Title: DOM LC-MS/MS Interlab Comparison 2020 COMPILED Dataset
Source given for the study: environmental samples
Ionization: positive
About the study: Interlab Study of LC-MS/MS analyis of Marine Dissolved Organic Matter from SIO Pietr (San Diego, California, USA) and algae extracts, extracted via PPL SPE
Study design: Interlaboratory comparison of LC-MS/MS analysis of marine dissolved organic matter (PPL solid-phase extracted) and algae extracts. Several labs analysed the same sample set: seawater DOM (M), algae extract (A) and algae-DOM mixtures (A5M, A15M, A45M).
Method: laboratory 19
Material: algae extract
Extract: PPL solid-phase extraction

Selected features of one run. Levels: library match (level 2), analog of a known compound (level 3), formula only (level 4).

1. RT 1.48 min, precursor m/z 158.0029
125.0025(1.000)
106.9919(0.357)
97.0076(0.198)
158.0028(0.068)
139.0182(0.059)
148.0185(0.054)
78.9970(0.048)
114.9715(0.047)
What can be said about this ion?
No annotation.

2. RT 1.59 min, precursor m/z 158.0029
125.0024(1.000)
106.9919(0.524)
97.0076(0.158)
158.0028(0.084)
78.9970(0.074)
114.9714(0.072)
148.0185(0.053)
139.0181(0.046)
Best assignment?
Not annotated.

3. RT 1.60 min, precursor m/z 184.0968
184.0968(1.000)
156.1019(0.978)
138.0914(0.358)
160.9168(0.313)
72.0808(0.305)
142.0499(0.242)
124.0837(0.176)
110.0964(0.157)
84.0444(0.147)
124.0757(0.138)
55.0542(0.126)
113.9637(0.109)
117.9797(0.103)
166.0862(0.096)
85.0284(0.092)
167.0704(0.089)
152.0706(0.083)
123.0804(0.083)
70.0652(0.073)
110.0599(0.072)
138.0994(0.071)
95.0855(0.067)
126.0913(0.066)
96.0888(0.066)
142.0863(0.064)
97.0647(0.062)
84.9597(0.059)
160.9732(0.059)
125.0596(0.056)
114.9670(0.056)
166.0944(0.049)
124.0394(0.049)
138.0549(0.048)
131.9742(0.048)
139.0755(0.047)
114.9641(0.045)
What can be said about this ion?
Composition C9H14NO3+; not identified further. May be an in-source fragment. Estimated probability 1.00.

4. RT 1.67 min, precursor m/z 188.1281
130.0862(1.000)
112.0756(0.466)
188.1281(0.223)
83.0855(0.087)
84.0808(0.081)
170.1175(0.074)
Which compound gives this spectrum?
Level 3: related to the [M+H]+ ion of 1-Acetylpiperidine-4-carboxylic acid, CC(=O)N1CCC(C(=O)O)CC1, with +CH4 (+16.0313 Da). That gives C9H17NO3 ([M+H]+). The link is tentative.

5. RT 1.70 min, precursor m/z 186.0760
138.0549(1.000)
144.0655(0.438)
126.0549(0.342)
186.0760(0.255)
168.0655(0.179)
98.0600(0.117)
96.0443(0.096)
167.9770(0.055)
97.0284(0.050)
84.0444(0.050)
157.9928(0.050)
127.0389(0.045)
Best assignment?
Peaks explained: 168.0655 C8H10NO3+, 144.0655 C6H10NO3+, 138.0549 C7H8NO2+, 126.0549 C6H8NO2+. Composition C8H12NO4+; not identified further. Likely class: Organooxygen compounds. Estimated probability 1.00.

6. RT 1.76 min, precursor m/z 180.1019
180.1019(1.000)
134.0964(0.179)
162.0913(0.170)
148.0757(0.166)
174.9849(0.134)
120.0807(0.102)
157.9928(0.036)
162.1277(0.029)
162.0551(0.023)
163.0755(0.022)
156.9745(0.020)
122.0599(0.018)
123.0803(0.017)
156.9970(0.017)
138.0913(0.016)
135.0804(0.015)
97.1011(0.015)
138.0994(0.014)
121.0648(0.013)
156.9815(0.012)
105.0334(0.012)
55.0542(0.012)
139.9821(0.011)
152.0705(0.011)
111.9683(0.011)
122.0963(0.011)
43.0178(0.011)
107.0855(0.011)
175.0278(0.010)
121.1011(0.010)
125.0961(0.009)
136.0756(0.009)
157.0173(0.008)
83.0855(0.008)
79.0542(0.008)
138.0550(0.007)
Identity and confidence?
Likely formula C10H13NO2 ([M+H]+, ion C10H14NO2+). Estimated probability 0.91.

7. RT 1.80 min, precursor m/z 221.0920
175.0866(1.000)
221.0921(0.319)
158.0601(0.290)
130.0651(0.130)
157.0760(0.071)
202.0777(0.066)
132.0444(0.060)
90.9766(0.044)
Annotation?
Main product ions: 175.0866 C10H11N2O+, 158.0601 C10H8NO+. Likely formula C11H12N2O3 ([M+H]+, ion C11H13N2O3+). Likely class: Indoles and derivatives. Estimated probability 0.96.
Chance of each structure for C11H12N2O3 [M+H]+: Oxindolylalanine, NC(CC1C(=O)Nc2ccccc21)C(=O)O, p=0.51; O=C(O)C1CC2c3ccccc3NOC2N1, p=0.04; 2-(3-amino-2-oxo-3,4-dihydro-1H-quinolin-4-yl)acetic acid, NC1C(=O)Nc2ccccc2C1CC(=O)O, p=0.04; O=C(O)C1CC2(O)c3ccccc3NC2N1, p=0.03; other, p=0.38

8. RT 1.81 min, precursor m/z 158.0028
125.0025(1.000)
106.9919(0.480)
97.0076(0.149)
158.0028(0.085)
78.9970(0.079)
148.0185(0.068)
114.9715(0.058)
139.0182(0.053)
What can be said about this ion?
Unassigned.

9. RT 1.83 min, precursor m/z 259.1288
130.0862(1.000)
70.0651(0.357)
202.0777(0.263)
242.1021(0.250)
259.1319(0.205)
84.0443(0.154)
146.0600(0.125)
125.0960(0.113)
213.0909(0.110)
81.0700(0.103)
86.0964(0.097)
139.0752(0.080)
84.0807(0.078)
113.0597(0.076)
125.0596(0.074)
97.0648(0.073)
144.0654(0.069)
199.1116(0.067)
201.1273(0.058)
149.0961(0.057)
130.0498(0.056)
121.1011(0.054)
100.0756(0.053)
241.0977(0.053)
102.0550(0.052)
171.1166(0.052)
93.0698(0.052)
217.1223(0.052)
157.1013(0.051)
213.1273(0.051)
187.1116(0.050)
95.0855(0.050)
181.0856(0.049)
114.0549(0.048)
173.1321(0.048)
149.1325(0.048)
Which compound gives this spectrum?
Fragment formulas: 242.1021 C11H16NO5+, 130.0862 C6H12NO2+, 84.0443 C4H6NO+, 70.0651 C4H8N+. Likely formula C11H18N2O5 ([M+H]+, ion C11H19N2O5+). Likely class: Carboxylic acids and derivatives. Estimated probability 0.94.

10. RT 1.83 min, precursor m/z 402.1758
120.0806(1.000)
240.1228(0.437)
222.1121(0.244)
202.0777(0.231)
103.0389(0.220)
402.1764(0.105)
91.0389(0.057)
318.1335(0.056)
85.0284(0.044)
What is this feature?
Composition C18H28NO9+; not identified further. Estimated probability 1.00.

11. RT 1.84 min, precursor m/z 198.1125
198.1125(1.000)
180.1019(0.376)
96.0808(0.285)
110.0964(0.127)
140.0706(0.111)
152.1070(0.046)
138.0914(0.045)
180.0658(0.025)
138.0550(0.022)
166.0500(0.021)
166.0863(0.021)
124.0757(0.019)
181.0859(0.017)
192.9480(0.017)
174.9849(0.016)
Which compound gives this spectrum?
Fragment formulas: 180.1019 C10H14NO2+, 140.0706 C7H10NO2+, 110.0964 C7H12N+, 96.0808 C6H10N+. Likely formula C10H15NO3 ([M+H]+, ion C10H16NO3+). Estimated probability 0.75.

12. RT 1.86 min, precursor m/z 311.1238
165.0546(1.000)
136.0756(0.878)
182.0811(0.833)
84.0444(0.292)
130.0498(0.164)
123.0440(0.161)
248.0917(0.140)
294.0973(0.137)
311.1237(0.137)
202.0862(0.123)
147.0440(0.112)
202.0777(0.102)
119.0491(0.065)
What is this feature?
Neutral formula C14H18N2O6 ([M+H]+); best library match Glutamyltyrosine, SMILES NC(CCC(=O)NC(Cc1ccc(O)cc1)C(=O)O)C(=O)O. Stereochemistry is not determined. Class: Organic acids and derivatives > Carboxylic acids and derivatives.

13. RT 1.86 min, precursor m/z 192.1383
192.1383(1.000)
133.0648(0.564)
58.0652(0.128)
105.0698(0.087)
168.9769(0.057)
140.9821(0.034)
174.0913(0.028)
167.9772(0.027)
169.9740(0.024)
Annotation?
Composition C12H18NO+; not identified further. Estimated probability 0.91.
Chance of each structure for C12H18NO [M]+: (4-acetylphenyl)methyl-trimethylazanium, CC(=O)c1ccc(C[N+](C)(C)C)cc1, p=0.30; other, p=0.70

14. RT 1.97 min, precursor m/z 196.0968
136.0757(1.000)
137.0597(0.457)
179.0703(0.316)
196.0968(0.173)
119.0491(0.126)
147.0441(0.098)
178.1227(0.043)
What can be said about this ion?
Fragment formulas: 179.0703 C10H11O3+, 137.0597 C8H9O2+, 136.0757 C8H10NO+. Tyrosine methyl ester, C10H13NO3, [M+H]+, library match (level 2). SMILES c1(CC(N)C(=O)OC)ccc(O)cc1. Compound class: Organic acids and derivatives / Carboxylic acids and derivatives.

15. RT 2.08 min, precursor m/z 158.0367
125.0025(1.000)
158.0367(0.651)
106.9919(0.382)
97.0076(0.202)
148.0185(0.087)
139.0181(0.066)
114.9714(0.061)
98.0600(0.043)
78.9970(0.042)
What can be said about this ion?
No annotation.

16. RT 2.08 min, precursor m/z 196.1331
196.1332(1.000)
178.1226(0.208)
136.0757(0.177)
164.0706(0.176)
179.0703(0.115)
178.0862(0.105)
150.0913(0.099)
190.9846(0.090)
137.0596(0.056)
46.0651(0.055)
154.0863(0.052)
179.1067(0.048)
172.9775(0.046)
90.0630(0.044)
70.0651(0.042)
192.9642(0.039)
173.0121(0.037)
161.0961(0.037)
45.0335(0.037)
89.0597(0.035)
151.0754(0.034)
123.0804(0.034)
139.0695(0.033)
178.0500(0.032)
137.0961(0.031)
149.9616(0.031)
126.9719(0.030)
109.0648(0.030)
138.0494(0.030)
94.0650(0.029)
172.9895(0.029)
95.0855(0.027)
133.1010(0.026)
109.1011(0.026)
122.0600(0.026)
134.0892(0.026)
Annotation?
Fragments: 178.1226 C11H16NO+, 154.0863 C8H12NO2+, 150.0913 C9H12NO+, 137.0596 C8H9O2+, 136.0757 C8H10NO+, 46.0651 C2H8N+. Composition C11H18NO2+; not identified further. Estimated probability 0.99.

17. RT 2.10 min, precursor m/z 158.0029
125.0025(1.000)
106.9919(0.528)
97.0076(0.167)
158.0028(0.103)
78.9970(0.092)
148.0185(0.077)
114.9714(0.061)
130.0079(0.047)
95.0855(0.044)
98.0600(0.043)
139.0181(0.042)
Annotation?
No annotation.

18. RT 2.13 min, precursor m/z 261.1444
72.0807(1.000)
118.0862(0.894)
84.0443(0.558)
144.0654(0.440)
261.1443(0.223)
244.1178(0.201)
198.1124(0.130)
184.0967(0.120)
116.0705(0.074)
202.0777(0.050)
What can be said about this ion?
Likely formula C11H20N2O5 ([M+H]+, ion C11H21N2O5+). Likely class: Carboxylic acids and derivatives. Estimated probability 0.98.
Chance of each structure for C11H20N2O5 [M+H]+: COC(=O)C(N)CCC(=O)NC(C(=O)O)C(C)C (in silico), p=0.12; other, p=0.88
